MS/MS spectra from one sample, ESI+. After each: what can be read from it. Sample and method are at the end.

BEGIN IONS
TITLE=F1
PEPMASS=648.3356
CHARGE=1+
397.2766 3
454.2894 4
472.3030 100 C26H43NNaO5+
473.3065 39
474.3148 5
648.3357 29 precursor
END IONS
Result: C32H51NNaO11+; most likely C32H51NO11 as [M+Na]+. No structure assigned. Class: Steroids and steroid derivatives. It comes off at 5.3 min.
Structure candidates for C32H51NO11 [M+Na]+, most likely first: Glycochenodeoxycholic acid 3-glucuronide, CC(CCC(=O)NCC(=O)O)C1CCC2C3C(O)CC4CC(OC5OC(C(=O)O)C(O)C(O)C5O)CCC4(C)C3CCC12C 14%; CC(CCC(=O)NCC(=O)O)C1CCC2C3CCC4CC(OC5OC(C(=O)O)C(O)C(O)C5O)CCC4(C)C3CC(O)C12C (in silico) 10%; something else 76%

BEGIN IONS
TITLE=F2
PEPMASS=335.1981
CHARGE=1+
103.0546 5 C8H7+
105.0703 100 C8H9+
106.0740 11
139.0738 3
229.1210 7 C11H13N6+
231.1358 10 C11H15N6+
243.1339 12
335.1980 47 precursor
END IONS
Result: C19H23N6+; most likely C19H22N6 as [M+H]+. No structure assigned. It comes off at 5.4 min.
Structure candidates for C19H22N6 [M+H]+, most likely first: 2-N,4-N-bis(2-phenylethyl)-1,3,5-triazine-2,4,6-triamine, Nc1nc(NCCc2ccccc2)nc(NCCc2ccccc2)n1 5%; Cc1ccccc1CNc1nc(N)nc(NCc2ccccc2C)n1 (in silico) 5%; Cc1ccc(CNc2nc(N)nc(NCc3ccc(C)cc3)n2)cc1 (in silico) 3%; something else 87%

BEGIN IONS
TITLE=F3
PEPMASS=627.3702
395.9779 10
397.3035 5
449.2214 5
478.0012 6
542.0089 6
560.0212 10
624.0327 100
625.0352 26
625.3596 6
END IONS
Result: Unassigned. It comes off at 5.7 min.

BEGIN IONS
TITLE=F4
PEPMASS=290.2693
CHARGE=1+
74.0619 4
75.0252 5
88.0774 16
115.9609 4
118.0876 8
122.0823 4 C4H12NO3+
222.8986 4
242.2476 100 C15H32NO+ loss of CH4O2
243.2520 13
246.2241 5
274.2145 12
288.2895 5
290.2724 39 precursor
END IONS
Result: The ion is C16H36NO3+. Another ion of the same compound would help confirm this. It comes off at 5.8 min.

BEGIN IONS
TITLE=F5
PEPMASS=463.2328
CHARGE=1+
85.0293 4
95.0140 5 C5H3O2+
113.0236 7 C5H5O3+
141.0184 44 C6H5O4+
142.0217 4
149.0600 7 C9H9O2+
159.0287 5 C6H7O5+
163.0745 6
165.0914 11 C10H13O2+
175.0748 4 C11H11O2+
179.1067 3
189.0899 3
191.1066 100 C12H15O2+
192.1107 12
203.1077 4 C13H15O2+
205.1221 54 C13H17O2+
206.1262 8
217.1222 37 C14H17O2+
218.1255 6
231.1370 10
243.1368 3
245.1539 15 C16H21O2+
269.1898 4
285.1851 5 C19H25O2+
287.2001 27
288.2048 6
END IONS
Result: The ion is C25H35O8+. It comes off at 5.9 min.

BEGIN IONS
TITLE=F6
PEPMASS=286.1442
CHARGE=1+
115.0544 19 C9H7+
135.0442 28 C8H7O2+
143.0488 26 C10H7O+
144.0515 3
151.0986 4
159.0431 6
171.0441 20 C11H7O2+
173.0596 8 C11H9O2+ (piece *C=CC=Cc1ccc2c(c1)OCO2)
201.0547 100 C12H9O3+ (piece *C(=O)C=CC=Cc1ccc2c(c1)OCO2)
202.0567 8
286.1434 11 precursor
END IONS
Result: [M+H]+ of Piperine (C17H19NO3); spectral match. O=C(C=CC=Cc1ccc2c(c1)OCO2)N1CCCCC1. Class: Alkaloids and derivatives. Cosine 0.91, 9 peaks. It comes off at 6.0 min.

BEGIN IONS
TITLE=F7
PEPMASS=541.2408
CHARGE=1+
80.9495 4
181.0105 8 C6H6NaO5+
199.0220 35 C6H8NaO6+
347.1965 18
348.2043 6
349.1439 4
365.2090 100 C22H30NaO3+
366.2125 33
523.2249 4
541.2388 48 precursor
END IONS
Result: C28H38NaO9+; most likely C28H38O9 as [M+Na]+. No structure assigned. It comes off at 6.9 min.

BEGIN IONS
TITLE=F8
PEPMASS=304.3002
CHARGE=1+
84.9598 6
91.0548 100 C7H7+
92.0584 5
212.2372 93 C14H30N+ loss of C7H8
213.2415 12
302.3045 5
304.2994 69 precursor
END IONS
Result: [M]+ of C21H38N: Benzododecinium, CCCCCCCCCCCC[N+](C)(C)Cc1ccccc1, or an isomer much like it. Class: Benzene and substituted derivatives. It comes off at 6.9 min.
Structure candidates for C21H38N [M]+, most likely first: Benzododecinium, CCCCCCCCCCCC[N+](C)(C)Cc1ccccc1 96%; something else 4%

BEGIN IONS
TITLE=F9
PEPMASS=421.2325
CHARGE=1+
120.9644 4
141.0885 8 C6H14NaO2+
146.9814 46 C2H5NaO4P+
203.0463 11
204.0474 2
221.0544 37
285.1107 3 C10H22O7P+
321.1450 68 C12H27NaO6P+
322.1507 14
419.1832 55
421.2320 100 precursor
END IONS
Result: C18H39NaO7P+; most likely C18H39O7P as [M+Na]+. No structure assigned. Class: Organic phosphoric acids and derivatives. It comes off at 7.3 min.
Structure candidates for C18H39O7P [M+Na]+, most likely first: Tri(butoxyethyl)phosphate, CCCCOCCOP(=O)(OCCOCCCC)OCCOCCCC 17%; something else 83%

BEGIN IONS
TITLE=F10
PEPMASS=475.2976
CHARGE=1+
147.1213 5
251.0476 100 C12H12O4P+
252.0500 13
307.1094 92 C16H20O4P+
308.1136 16
363.1282 4
363.1718 85 C20H28O4P+
364.1754 33
365.1768 4
419.2375 9
420.2401 3
473.3424 6
END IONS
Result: C28H44O4P+; most likely C28H43O4P as [M+H]+. No structure assigned. Class: Organic phosphoric acids and derivatives. It comes off at 8.4 min.
Structure candidates for C28H43O4P [M+H]+, most likely first: bis(2,4-ditert-butylphenyl) hydrogen phosphate, CC(C)(C)c1ccc(OP(=O)(O)Oc2ccc(C(C)(C)C)cc2C(C)(C)C)c(C(C)(C)C)c1 30%; bis(2,6-ditert-butylphenyl) hydrogen phosphate, CC(C)(C)c1cccc(C(C)(C)C)c1OP(=O)(O)Oc1c(C(C)(C)C)cccc1C(C)(C)C 7%; CC(C)(C)CC(C)(C)c1ccc(OP(=O)(O)Oc2ccc(C(C)(C)CC(C)(C)C)cc2)cc1 4%; bis(3,5-ditert-butylphenyl) hydrogen phosphate, CC(C)(C)c1cc(OP(=O)(O)Oc2cc(C(C)(C)C)cc(C(C)(C)C)c2)cc(C(C)(C)C)c1 3%; something else 56%

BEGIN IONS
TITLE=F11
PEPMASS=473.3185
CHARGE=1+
80.9481 3
184.8882 5
249.0695 18
250.0720 6
305.1302 51 C17H22O3P+
306.1341 16
361.1930 100 C21H30O3P+
362.1945 22
417.2583 20
418.2617 5
471.3608 5
END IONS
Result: C29H46O3P+; most likely C29H45O3P as [M+H]+. No structure assigned. Class: Benzene and substituted derivatives. It comes off at 9.8 min.
Structure candidates for C29H45O3P [M+H]+, most likely first: CC(C)(C)c1ccc(OP(C)(=O)Oc2ccc(C(C)(C)C)cc2C(C)(C)C)c(C(C)(C)C)c1 25%; bis(2,4-ditert-butylphenyl) methyl phosphite, COP(Oc1ccc(C(C)(C)C)cc1C(C)(C)C)Oc1ccc(C(C)(C)C)cc1C(C)(C)C 14%; Cc1cc(C(C)(C)C)c(OP(O)Oc2ccc(C(C)(C)C)cc2C(C)(C)C)c(C(C)(C)C)c1 11%; something else 50%

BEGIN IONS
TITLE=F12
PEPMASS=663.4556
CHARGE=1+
123.0438 3
136.0648 4
152.0434 3
181.0827 3
193.0827 3
211.0933 3
237.1105 3
271.1183 3
311.2925 4
383.1432 9
439.2020 28
440.2094 16
495.2663 100 C30H40O4P+
496.2689 26
497.2736 5
551.3316 48
552.3351 24
607.3931 27 C38H56O4P+ loss of C4H8
608.3978 13
663.4593 16 precursor
END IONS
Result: Tris(2,4-di-tert-butylphenyl)phosphate, C42H63O4P, [M+H]+, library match (level 2). SMILES CC(C)(C)c1ccc(OP(=O)(Oc2ccc(C(C)(C)C)cc2C(C)(C)C)Oc2ccc(C(C)(C)C)cc2C(C)(C)C)c(C(C)(C)C)c1. (Organic acids and derivatives / Organic phosphoric acids and derivatives). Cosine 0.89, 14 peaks. It comes off at 11.9 min.

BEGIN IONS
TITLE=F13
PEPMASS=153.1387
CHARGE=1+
95.0611 4 C5H7N2+ loss of C4H10
96.0808 10 C6H10N+ loss of C3H7N
111.0917 7 C6H11N2+ loss of C3H6
125.1070 10 C7H13N2+ loss of C2H4
153.1387 100 precursor
END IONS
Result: The ion is C9H17N2+. Class: Azepanes. It comes off at 12.7 min.

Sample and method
Source: Homo sapiens
MS platform: maXis
Preparation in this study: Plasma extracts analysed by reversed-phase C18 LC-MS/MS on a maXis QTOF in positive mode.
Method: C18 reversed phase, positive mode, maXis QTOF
Material: blood plasma
Data set: ONR - Human-Plasma - QTOF
Repository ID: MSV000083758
